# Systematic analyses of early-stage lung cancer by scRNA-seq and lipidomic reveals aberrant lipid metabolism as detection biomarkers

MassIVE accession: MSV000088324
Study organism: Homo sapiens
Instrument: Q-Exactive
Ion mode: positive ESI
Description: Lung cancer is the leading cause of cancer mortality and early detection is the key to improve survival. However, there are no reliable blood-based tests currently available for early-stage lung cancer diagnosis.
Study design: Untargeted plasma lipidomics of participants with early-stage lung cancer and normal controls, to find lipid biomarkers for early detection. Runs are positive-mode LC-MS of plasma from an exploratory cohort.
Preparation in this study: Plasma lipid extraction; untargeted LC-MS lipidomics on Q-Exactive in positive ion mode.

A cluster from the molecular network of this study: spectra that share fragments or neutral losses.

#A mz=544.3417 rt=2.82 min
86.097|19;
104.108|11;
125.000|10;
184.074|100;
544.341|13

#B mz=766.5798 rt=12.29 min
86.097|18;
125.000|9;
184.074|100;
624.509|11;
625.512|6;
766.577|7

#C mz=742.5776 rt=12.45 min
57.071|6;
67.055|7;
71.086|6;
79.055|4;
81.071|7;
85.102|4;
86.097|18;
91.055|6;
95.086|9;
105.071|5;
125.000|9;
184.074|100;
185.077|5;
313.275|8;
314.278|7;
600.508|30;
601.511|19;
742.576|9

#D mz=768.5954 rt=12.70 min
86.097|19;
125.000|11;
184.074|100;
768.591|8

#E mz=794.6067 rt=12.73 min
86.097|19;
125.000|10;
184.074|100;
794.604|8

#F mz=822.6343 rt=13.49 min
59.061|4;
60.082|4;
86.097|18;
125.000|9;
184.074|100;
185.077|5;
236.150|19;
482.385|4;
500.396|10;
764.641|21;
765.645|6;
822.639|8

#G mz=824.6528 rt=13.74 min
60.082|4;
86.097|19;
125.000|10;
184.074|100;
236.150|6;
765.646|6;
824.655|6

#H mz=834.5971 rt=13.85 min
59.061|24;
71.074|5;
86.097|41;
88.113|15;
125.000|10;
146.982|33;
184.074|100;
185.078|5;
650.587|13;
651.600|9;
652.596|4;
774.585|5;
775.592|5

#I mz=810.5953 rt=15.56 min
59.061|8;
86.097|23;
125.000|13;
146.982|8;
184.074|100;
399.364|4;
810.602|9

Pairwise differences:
E = D +C2H2 (26.011)
E = A +C18H34 (250.265)
I = E +O (15.989)
G = E +C2H6 (30.046)
D = B +H2 (2.016)
H = I +C2 (24.002)
G = F +H2 (2.018)
B = C +C2 (24.002)

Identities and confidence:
E: Ion C46H85NO7P+, likely [M+H]+ of C46H84NO7P; structure open. Estimated probability 0.96.
D: Composition C44H83NO7P+; not identified further.
A: Level 3: LPC 20:4 | C28H50NO7P | [M+H]+.
I: Ion C46H85NO8P+, likely [M+H]+ of C46H84NO8P; structure open.
G: Main product ions: 184.074 C5H15NO4P+, 125.000 C2H6O4P+, 86.097 C5H12N+. Ion C48H91NO7P+, likely [M+H]+ of C48H90NO7P; structure open. Estimated probability 0.93.
B: Composition C44H81NO7P+; not identified further. Class: Glycerophospholipids.
H: Lipid PC 40:6 (C48H84NO8P, [M+H]+); chains and positions are not fixed. Estimated probability 0.93.
F: [M+H]+ of PC O-40:5, C48H88NO7P (rule-based lipid annotation).
C: Fragment formulas: 313.275 C19H37O3+, 184.074 C5H15NO4P+, 125.000 C2H6O4P+, 95.086 C7H11+, 86.097 C5H12N+, 67.055 C5H7+. Lipid: PC O-34:3 (C42H80NO7P, [M+H]+). Only the total of carbons and double bonds is known.
